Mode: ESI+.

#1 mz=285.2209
81.0706 16.5 C6H9+,
83.0863 8.1 C6H11+,
91.0548 26.5 C7H7+ (loss of C13H22O),
93.0704 6.5 C7H9+ (loss of C13H20O),
95.0861 25.7 C7H11+ (loss of C13H18O),
97.0653 20.0 C6H9O+ (loss of C14H20),
97.1018 5.7 C7H13+ (loss of C13H16O),
105.0702 16.8 C8H9+ (loss of C12H20O),
107.0496 5.6 C7H7O+ (loss of C13H22),
107.0859 18.9 C8H11+ (loss of C12H18O),
109.1016 13.1 C8H13+ (loss of C12H16O),
111.0809 5.1 C7H11O+ (loss of C13H18),
117.0701 24.4 C9H9+ (loss of C11H20O),
119.0859 6.1 C9H11+ (loss of C11H18O),
121.1014 23.6 C9H13+ (loss of C11H16O),
123.0808 10.3 C8H11O+ (loss of C12H18),
123.1170 7.8 C9H15+ (loss of C11H14O),
125.0963 27.8 C8H13O+ (loss of C12H16),
131.0858 15.7 C10H11+ (loss of C10H18O),
133.1013 39.6 C10H13+ (loss of C10H16O),
141.0701 4.7 C11H9+ (loss of C9H20O),
143.0856 12.4 C11H11+ (loss of C9H18O),
145.1012 62.2 C11H13+ (loss of C9H16O),
147.1169 26.0 C11H15+ (loss of C9H14O),
149.0959 10.9 C10H13O+ (loss of C10H16),
159.1174 7.5 C12H15+ (loss of C8H14O),
165.1275 11.5 C11H17O+ (loss of C9H12),
169.1014 9.7 C13H13+ (loss of C7H16O),
173.1326 7.7 C13H17+ (loss of C7H12O),
183.1168 8.8 C14H15+ (loss of C6H14O),
187.1481 43.2 C14H19+ (loss of C6H10O),
197.1332 6.6 C15H17+ (loss of C5H12O),
225.1637 21.5 C17H21+ (loss of C3H8O),
243.1743 100.0 C17H23O+ (loss of C3H6),
267.2111 21.9 C20H27+ (loss of H2O),
285.2212 68.3 precursor
What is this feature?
Ion formula C20H29O+; adduct and structure open. (p = 0.99). It comes off at 7.0 min.

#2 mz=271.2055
81.0705 1.5 C6H9+ (loss of C13H18O),
83.0859 0.9,
88.0221 0.9,
95.0861 2.0 C7H11+ (loss of C12H16O),
97.1016 0.8,
107.0859 0.9,
109.1015 7.9 C8H13+ (loss of C11H14O),
119.0857 1.0 C9H11+ (loss of C10H16O),
123.1168 1.1 C9H15+ (loss of C10H12O),
129.0701 0.8,
131.0857 1.1 C10H11+ (loss of C9H16O),
133.1015 1.0 C10H13+ (loss of C9H14O),
135.0805 2.2 C9H11O+ (loss of C10H16),
141.0697 0.9,
143.0855 1.0 C11H11+ (loss of C8H16O),
145.1012 1.0 C11H13+ (loss of C8H14O),
147.0805 23.6 C10H11O+ (loss of C9H16),
147.1170 0.9,
155.0856 10.6 C12H11+ (loss of C7H16O),
159.1168 1.0 C12H15+ (loss of C7H12O),
161.0962 2.1 C11H13O+ (loss of C8H14),
169.1011 3.2 C13H13+ (loss of C6H14O),
171.1170 2.2 C13H15+ (loss of C6H12O),
173.1324 1.5 C13H17+ (loss of C6H10O),
175.1115 0.8,
183.1171 2.6 C14H15+ (loss of C5H12O),
187.1118 1.0 C13H15O+ (loss of C6H12),
189.1273 6.3 C13H17O+ (loss of C6H10),
197.1325 7.4 C15H17+ (loss of C4H10O),
201.1278 1.2 C14H17O+ (loss of C5H10),
201.1642 1.1 C15H21+ (loss of C4H6O),
211.1482 10.0 C16H19+ (loss of C3H8O),
229.1588 8.1 C16H21O+ (loss of C3H6),
253.1949 5.2 C19H25+ (loss of H2O),
253.2523 2.6,
271.2057 100.0 precursor
Best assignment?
Ion formula C19H27O+; adduct and structure open. (p = 1.00). It comes off at 7.1 min.
Structure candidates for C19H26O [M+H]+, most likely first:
0.07 CC(C)c1ccc2c(c1)C(=O)CC1C(C)CCCC21C (in silico)
0.05 1,1,4a-trimethyl-7-propan-2-yl-3,4-dihydro-2H-fluoren-9-ol, CC(C)c1ccc2c(c1)C(O)=C1C(C)(C)CCCC12C
0.88 other

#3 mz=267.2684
79.0549 2.4,
81.0705 52.2 C6H9+ (loss of C12H26O),
83.0861 49.7 C6H11+ (loss of C12H24O),
85.0656 2.7,
85.1018 11.0 C6H13+ (loss of C12H22O),
95.0861 100.0 C7H11+ (loss of C11H24O),
97.1017 35.4 C7H13+ (loss of C11H22O),
98.9849 3.5,
99.0804 3.0,
109.1016 62.9 C8H13+ (loss of C10H22O),
111.1171 14.6 C8H15+ (loss of C10H20O),
123.1169 21.4 C9H15+ (loss of C9H20O),
137.1331 6.6 C10H17+ (loss of C8H18O),
148.1691 2.2,
151.1485 2.5,
185.1907 2.5,
202.9319 3.8,
203.1404 2.2,
225.9508 3.3,
249.2572 13.8,
267.2677 8.6 precursor
Best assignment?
Ion formula C18H35O+; adduct and structure open. (p = 1.00). It comes off at 7.1 min.

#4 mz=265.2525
79.0548 4.2 C6H7+ (loss of C12H26O),
80.8811 2.7,
81.0704 28.6 C6H9+ (loss of C12H24O),
83.0862 33.6 C6H11+ (loss of C12H22O),
85.1019 4.8 C6H13+ (loss of C12H20O),
93.0704 10.5 C7H9+ (loss of C11H24O),
95.0861 29.2 C7H11+ (loss of C11H22O),
97.0650 4.2 C6H9O+ (loss of C12H24),
97.1017 28.5 C7H13+ (loss of C11H20O),
99.0808 3.3 C6H11O+ (loss of C12H22),
107.0859 8.4 C8H11+ (loss of C10H22O),
109.1014 22.9 C8H13+ (loss of C10H20O),
111.0807 5.8 C7H11O+ (loss of C11H22),
111.1171 12.6 C8H15+ (loss of C10H18O),
113.0957 3.5 C7H13O+ (loss of C11H20),
121.1015 19.7 C9H13+ (loss of C9H20O),
123.1172 7.6 C9H15+ (loss of C9H18O),
125.1431 2.7,
133.0897 2.8,
133.1762 3.1,
135.1167 23.3 C10H15+ (loss of C8H18O),
137.1328 5.2 C10H17+ (loss of C8H16O),
149.1324 16.0 C11H17+ (loss of C7H16O),
151.1484 7.2 C11H19+ (loss of C7H14O),
163.1472 7.4,
165.1636 4.0 C12H21+ (loss of C6H12O),
177.1632 4.3,
200.9338 4.3,
247.2420 29.9 C18H31+ (loss of H2O),
265.2526 100.0 precursor
Identity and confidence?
Ion formula C18H33O+; adduct and structure open. (p = 1.00). It comes off at 7.2 min.

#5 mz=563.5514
79.0548 2.3,
81.0705 12.7 C6H9+,
83.0861 17.4 C6H11+,
85.1017 4.1 C6H13+,
86.0606 2.6,
93.0704 5.4 C7H9+,
95.0861 15.0 C7H11+,
97.0653 5.9 C6H9O+,
97.1017 18.9 C7H13+,
100.0762 6.6 C5H10NO+,
107.0861 6.5 C8H11+,
109.1015 9.5 C8H13+,
111.0809 6.5 C7H11O+,
111.1172 10.4 C8H15+,
114.0917 7.7 C6H12NO+,
121.1013 10.3 C9H13+,
123.1172 5.3 C9H15+,
125.0966 5.0 C8H13O+,
125.1326 2.6,
128.1071 4.8 C7H14NO+,
135.1170 13.2 C10H15+,
137.1327 2.5,
139.1115 3.1,
142.1226 3.3,
149.1326 11.4 C11H17+,
151.1483 2.7,
163.1481 5.9 C12H19+,
167.1430 2.2,
170.1539 2.1,
177.1637 4.0 C13H21+,
191.1794 3.9,
247.2420 24.0 C18H31+,
265.2527 23.9 C18H33O+,
282.2791 100.0 C18H36NO+
Identity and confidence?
Ion formula C36H71N2O2+; adduct and structure open. (p = 1.00). It comes off at 7.2 min.

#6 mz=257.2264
79.0550 3.0 C6H7+ (loss of C13H22),
81.0705 25.3 C6H9+ (loss of C13H20),
83.0861 4.4 C6H11+ (loss of C13H18),
91.0548 2.0 C7H7+ (loss of C12H22),
93.0703 7.4 C7H9+ (loss of C12H20),
95.0860 27.3 C7H11+ (loss of C12H18),
97.1014 2.1 C7H13+ (loss of C12H16),
105.0703 13.3 C8H9+ (loss of C11H20),
107.0860 10.9 C8H11+ (loss of C11H18),
109.1017 14.0 C8H13+ (loss of C11H16),
111.1172 2.0 C8H15+ (loss of C11H14),
119.0858 16.8 C9H11+ (loss of C10H18),
121.1011 7.2 C9H13+ (loss of C10H16),
123.1167 5.4 C9H15+ (loss of C10H14),
125.1329 6.3 C9H17+ (loss of C10H12),
131.0854 5.6 C10H11+ (loss of C9H18),
133.1013 20.6 C10H13+ (loss of C9H16),
135.1171 4.7 C10H15+ (loss of C9H14),
137.1319 1.5,
145.1012 9.0 C11H13+ (loss of C8H16),
147.1169 22.7 C11H15+ (loss of C8H14),
149.1326 6.5 C11H17+ (loss of C8H12),
159.1166 7.3 C12H15+ (loss of C7H14),
161.1330 5.0 C12H17+ (loss of C7H12),
163.1479 4.2 C12H19+ (loss of C7H10),
173.1330 11.4 C13H17+ (loss of C6H12),
175.1478 8.2 C13H19+ (loss of C6H10),
177.1638 9.3 C13H21+ (loss of C6H8),
180.1327 0.9,
187.1482 6.3 C14H19+ (loss of C5H10),
189.1636 4.2 C14H21+ (loss of C5H8),
201.1639 43.9 C15H21+ (loss of C4H8),
215.1798 4.7 C16H23+ (loss of C3H6),
216.0457 1.1,
229.1949 1.3,
257.2263 100.0 precursor
Annotation?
Ion formula C19H29+; adduct and structure open. (p = 1.00). It comes off at 7.2 min.
Structure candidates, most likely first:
0.16 Androstane-3,17-diol, CC12CCC3C(CCC4CC(O)CCC43C)C1CCC2O as [M+H-2H2O]+
0.09 CC12CCCC1C1CC=C3CC(O)CCC3(C)C1CC2 as [M+H-H2O]+
0.09 CC12CCCC=C1CCC1C2CCC2(C)C(O)CCC12 as [M+H-H2O]+
0.66 other

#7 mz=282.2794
79.0548 5.0 C6H7+,
81.0705 27.8 C6H9+,
83.0498 3.6 C5H7O+ (loss of C13H29N),
83.0862 48.6 C6H11+ (loss of C12H25NO),
85.1018 10.3 C6H13+ (loss of C12H23NO),
86.0606 7.5 C4H8NO+ (loss of C14H28),
93.0705 9.0 C7H9+ (loss of C11H27NO),
95.0861 32.8 C7H11+ (loss of C11H25NO),
97.0654 14.0 C6H9O+ (loss of C12H27N),
97.1017 48.5 C7H13+ (loss of C11H23NO),
100.0762 16.3 C5H10NO+ (loss of C13H26),
107.0860 16.5 C8H11+ (loss of C10H25NO),
109.1016 18.6 C8H13+ (loss of C10H23NO),
111.0808 14.2 C7H11O+ (loss of C11H25N),
111.1172 23.0 C8H15+ (loss of C10H21NO),
114.0917 16.3 C6H12NO+ (loss of C12H24),
121.1014 21.8 C9H13+ (loss of C9H23NO),
123.1169 9.8 C9H15+ (loss of C9H21NO),
125.0962 8.3 C8H13O+ (loss of C10H23N),
125.1329 5.2 C9H17+ (loss of C9H19NO),
128.1072 12.1 C7H14NO+ (loss of C11H22),
135.1170 27.4 C10H15+ (loss of C8H21NO),
137.1325 5.9 C10H17+ (loss of C8H19NO),
139.1118 8.1 C9H15O+ (loss of C9H21N),
142.1228 6.0 C8H16NO+ (loss of C10H20),
149.1326 19.7 C11H17+ (loss of C7H19NO),
151.1484 5.1 C11H19+ (loss of C7H17NO),
153.1276 4.0 C10H17O+ (loss of C8H19N),
163.1482 12.8,
165.1644 4.7 C12H21+ (loss of C6H15NO),
177.1641 9.2,
191.1793 5.5,
240.2690 3.6 C16H34N+ (loss of C2H2O),
247.2421 38.3 C18H31+ (loss of H2O + NH3),
265.2525 35.0 C18H33O+ (loss of NH3),
282.2791 100.0 precursor
Best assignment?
Ion formula C18H36NO+; adduct and structure open. (p = 1.00). It comes off at 7.2 min.

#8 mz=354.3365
79.0548 12.2 C6H7+,
81.0705 77.1 C6H9+,
83.0862 83.1 C6H11+,
85.1017 17.3 C6H13+,
93.0703 20.3 C7H9+,
95.0860 94.8 C7H11+,
97.0653 14.0 C6H9O+,
97.1017 100.0 C7H13+,
100.0763 11.0 C5H10NO+,
105.0700 12.1 C8H9+,
107.0860 25.7 C8H11+,
109.1016 65.9 C8H13+,
111.0809 13.6 C7H11O+,
111.1173 52.3 C8H15+,
119.0858 20.1 C9H11+,
121.1015 34.6 C9H13+,
123.1171 33.4 C9H15+,
125.0961 10.9 C8H13O+,
125.1326 14.5 C9H17+,
133.1013 28.0 C10H13+,
135.1169 31.4 C10H15+,
137.1325 13.6 C10H17+,
139.1119 10.3 C9H15O+,
147.1166 20.7 C11H15+,
149.1325 22.7 C11H17+,
161.1326 25.0 C12H17+ (loss of C10H27NO2),
175.1481 25.6 C13H19+ (loss of C9H25NO2),
177.1643 13.1 C13H21+ (loss of C9H23NO2),
189.1645 10.4 C14H21+ (loss of C8H23NO2),
193.1589 13.3 C13H21O+ (loss of C9H23NO),
212.2010 20.5 C13H26NO+ (loss of C9H18O),
228.1958 13.0 C13H26NO2+ (loss of C9H18),
301.2891 38.3 C22H37+ (loss of 2 H2O + NH3),
319.2990 63.8,
336.3267 24.8 C22H42NO+ (loss of H2O),
354.3375 13.6 precursor
What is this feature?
Ion formula C22H44NO2+; adduct and structure open. (p = 0.96). It comes off at 7.3 min.

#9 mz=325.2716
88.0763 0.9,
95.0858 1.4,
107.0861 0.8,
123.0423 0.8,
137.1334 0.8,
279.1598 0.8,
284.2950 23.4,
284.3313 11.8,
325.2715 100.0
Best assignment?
Unknown. It comes off at 7.3 min.

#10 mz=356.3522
81.0705 16.8 C6H9+,
83.0861 33.0 C6H11+,
85.1019 9.0 C6H13+,
86.0604 3.7,
93.0706 3.6,
95.0860 23.5 C7H11+,
97.0651 7.1 C6H9O+,
97.1016 27.4 C7H13+,
100.0760 6.8 C5H10NO+,
107.0858 7.3 C8H11+,
109.1016 12.7 C8H13+,
111.0807 7.4 C7H11O+,
111.1173 12.3 C8H15+,
114.0919 8.4 C6H12NO+,
121.1016 13.4 C9H13+,
123.1174 8.6 C9H15+,
125.0962 8.1 C8H13O+,
125.1326 6.8 C9H17+,
128.1072 7.8 C7H14NO+,
135.1175 13.9 C10H15+,
139.1114 3.5,
142.1231 5.3 C8H16NO+,
149.1325 12.6 C11H17+,
163.1483 6.4 C12H19+ (loss of C10H27NO2),
170.1536 4.6 C10H20NO+ (loss of C12H26O),
207.2107 4.0,
233.2275 4.0,
247.2432 3.5,
275.2726 3.5,
303.3048 23.6 C22H39+ (loss of 2 H2O + NH3),
310.3106 4.1 C20H40NO+ (loss of C2H6O),
315.1969 5.5,
315.2314 15.6,
321.3151 26.8 C22H41O+ (loss of H2O + NH3),
338.3079 4.1,
338.3417 100.0 C22H44NO+ (loss of H2O)
Best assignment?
Ion formula C22H46NO2+; adduct and structure open. (p = 1.00). It comes off at 7.3 min.

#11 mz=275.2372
81.0705 3.1 C6H9+ (loss of C13H22O),
83.8751 0.8,
85.0743 0.7,
93.0705 0.8 C7H9+ (loss of C12H22O),
95.0861 6.4 C7H11+ (loss of C12H20O),
97.0655 0.7,
97.1018 1.1 C7H13+ (loss of C12H18O),
107.0854 1.0 C8H11+ (loss of C11H20O),
109.1016 3.3 C8H13+ (loss of C11H18O),
111.0807 2.8 C7H11O+ (loss of C12H20),
121.1014 0.8 C9H13+ (loss of C10H18O),
123.0807 14.8 C8H11O+ (loss of C11H20),
123.1169 1.5 C9H15+ (loss of C10H16O),
133.1007 0.8 C10H13+ (loss of C9H18O),
135.1172 1.0 C10H15+ (loss of C9H16O),
137.0956 0.8 C9H13O+ (loss of C10H18),
137.1330 1.7 C10H17+ (loss of C9H14O),
147.1171 1.2 C11H15+ (loss of C8H16O),
149.0348 0.7,
149.1325 2.7 C11H17+ (loss of C8H14O),
151.1114 3.6 C10H15O+ (loss of C9H16),
159.0772 0.8,
159.1167 0.7 C12H15+ (loss of C7H16O),
161.1323 0.8 C12H17+ (loss of C7H14O),
165.1275 17.7 C11H17O+ (loss of C8H14),
173.1325 1.4 C13H17+ (loss of C6H14O),
175.1481 1.6 C13H19+ (loss of C6H12O),
180.1782 0.6,
187.1490 0.8 C14H19+ (loss of C5H12O),
193.1584 1.9 C13H21O+ (loss of C6H10),
201.1642 7.8 C15H21+ (loss of C4H10O),
215.0519 1.0,
219.1747 1.2 C15H23O+ (loss of C4H8),
245.0637 0.9,
257.2262 9.1 C19H29+ (loss of H2O),
275.2371 100.0 precursor
Annotation?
C19H31O+; most likely C19H30O as [M+H]+. No structure assigned. (p = 0.96). It comes off at 7.3 min.
Structure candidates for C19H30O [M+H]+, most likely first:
0.11 CC1(C)CCCC2(C)C1CCC1CC3CC12CCC3=O
0.04 CC1=CC(=O)C2CCC3C(C)(C)CCCC3(C)C2CC1
0.85 other

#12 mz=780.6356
86.0970 4.4 C5H12N+,
104.1074 100.0 C5H14NO+,
132.1021 23.9 C6H14NO2+,
178.1075 4.5 C7H16NO4+,
498.3797 3.2,
780.6351 87.4 precursor
Identity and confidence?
C46H86NO8+; most likely C46H86NO8 as [M]+. No structure assigned. (p = 0.90). It comes off at 7.4 min.

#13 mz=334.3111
79.0548 11.4 C6H7+,
81.0705 100.0 C6H9+,
83.0862 16.1 C6H11+,
93.0705 20.9 C7H9+,
95.0861 91.4 C7H11+,
97.1016 15.8 C7H13+,
100.0764 7.0 C5H10NO+,
105.0707 9.2 C8H9+,
107.0859 22.4 C8H11+,
109.1016 73.5 C8H13+,
111.0812 5.1 C7H11O+,
114.0921 5.4 C6H12NO+,
119.0864 8.3 C9H11+,
121.1014 33.0 C9H13+,
123.1171 37.8 C9H15+,
128.1075 5.4 C7H14NO+,
131.0860 8.9 C10H11+,
133.1019 8.8 C10H13+,
135.1169 30.0 C10H15+ (loss of C12H25NO),
137.1324 18.5 C10H17+ (loss of C12H23NO),
145.1019 9.1 C11H13+ (loss of C11H27NO),
147.1174 8.6 C11H15+ (loss of C11H25NO),
149.1328 19.8 C11H17+ (loss of C11H23NO),
151.1492 7.3 C11H19+ (loss of C11H21NO),
159.1172 6.8 C12H15+ (loss of C10H25NO),
161.1333 5.0 C12H17+ (loss of C10H23NO),
163.1481 11.1 C12H19+ (loss of C10H21NO),
173.1333 7.8 C13H17+ (loss of C9H23NO),
198.1869 6.8,
212.2022 5.0 C13H26NO+ (loss of C9H14),
247.2061 5.4 C17H27O+ (loss of C5H13N),
289.2892 9.3 C21H37+ (loss of CH3NO),
293.2646 15.9,
299.2739 10.1 C22H35+ (loss of H2O + NH3),
317.2839 80.4 C22H37O+ (loss of NH3),
334.3115 28.5 precursor
Annotation?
Ion formula C22H40NO+; adduct and structure open. (p = 1.00). It comes off at 7.4 min.

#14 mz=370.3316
100.0748 5.2,
128.0707 5.6 C6H10NO2+,
256.2999 8.1 C17H38N+ (loss of C5H6O3),
324.3261 65.9 C21H42NO+ (loss of CH2O2),
352.3210 100.0 C22H42NO2+ (loss of H2O),
370.3320 13.3 precursor
Which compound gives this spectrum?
C22H44NO3+; most likely C22H43NO3 as [M+H]+. No structure assigned. Likely class: Fatty Acyls. (p = 0.99). It comes off at 7.4 min.
Structure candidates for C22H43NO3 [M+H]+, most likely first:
0.10 CCCCCCCCCCCCCCCCCNC(=O)CCCC(=O)O (in silico)
0.03 CCCCCCCCCCCCCCCCN(C)C(=O)CCCC(=O)O (in silico)
0.87 other

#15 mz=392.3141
87.0446 3.3 C4H7O2+,
89.0602 0.9,
137.0210 13.5 C5H6NaO3+,
149.0235 3.7,
150.0268 1.9,
171.8609 0.8,
306.7939 0.8,
306.8225 1.5,
392.3134 100.0 precursor
Annotation?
C22H43NNaO3+; most likely C22H43NO3 as [M+Na]+. No structure assigned. This ion alone may not settle the call. (p = 0.92). It comes off at 7.4 min.

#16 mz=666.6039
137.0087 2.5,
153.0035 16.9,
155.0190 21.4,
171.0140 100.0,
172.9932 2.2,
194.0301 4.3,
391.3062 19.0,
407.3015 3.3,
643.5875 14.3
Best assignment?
Unassigned. It comes off at 7.4 min.

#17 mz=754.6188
86.0971 3.5,
89.0604 3.1,
104.1074 100.0 C5H14NO+,
132.1019 23.2 C6H14NO2+,
133.0863 3.3,
178.1080 3.6,
311.2968 2.3,
754.6183 88.3 precursor
Best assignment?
Tentative composition C44H84NO8+. It comes off at 7.4 min.

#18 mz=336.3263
79.0548 11.9 C6H7+,
81.0705 87.0 C6H9+,
83.0861 64.3 C6H11+,
85.1017 8.2 C6H13+,
91.0548 8.7 C7H7+,
93.0703 17.1 C7H9+,
95.0860 100.0 C7H11+,
97.0653 13.1 C6H9O+,
97.1016 56.4 C7H13+,
100.0761 13.6 C5H10NO+,
105.0703 9.0 C8H9+,
107.0859 20.8 C8H11+,
109.1015 70.7 C8H13+,
111.0807 12.8 C7H11O+,
111.1172 22.6 C8H15+,
114.0916 16.5 C6H12NO+,
119.0857 17.2 C9H11+,
121.1014 36.3 C9H13+,
123.1170 39.9 C9H15+,
125.0962 9.6 C8H13O+,
128.1071 11.7 C7H14NO+,
133.1012 22.5 C10H13+,
135.1169 29.5 C10H15+,
137.1325 20.5 C10H17+ (loss of C12H25NO),
142.1227 8.4 C8H16NO+ (loss of C14H26),
147.1169 17.8 C11H15+ (loss of C11H27NO),
149.1325 20.1 C11H17+ (loss of C11H25NO),
151.1479 10.2 C11H19+ (loss of C11H23NO),
161.1325 17.6 C12H17+ (loss of C10H25NO),
163.1480 11.7 C12H19+ (loss of C10H23NO),
165.1637 8.5 C12H21+ (loss of C10H21NO),
175.1481 13.0 C13H19+ (loss of C9H23NO),
189.1637 8.5,
301.2887 42.8 C22H37+ (loss of H2O + NH3),
319.2994 99.8 C22H39O+ (loss of NH3),
336.3257 40.1 precursor
What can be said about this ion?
C22H42NO+; most likely C22H41NO as [M+H]+. No structure assigned. (p = 0.95). It comes off at 7.6 min.

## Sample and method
MS platform: Q-Exactive
Study design: Non-targeted MS/MS screening of three Pseudomonas isolates from agricultural soils that produce surfactant molecules. Cultures of each strain were analysed, apparently at different conditions or extraction types, alongside blanks and a QC.
Run type: pooled QC
Title: Non-targted MS/MS Natural Product Screening of Pseudomonas strains
Tags: Natural Product Discovery, Pseudomonas, MS/MS
MassIVE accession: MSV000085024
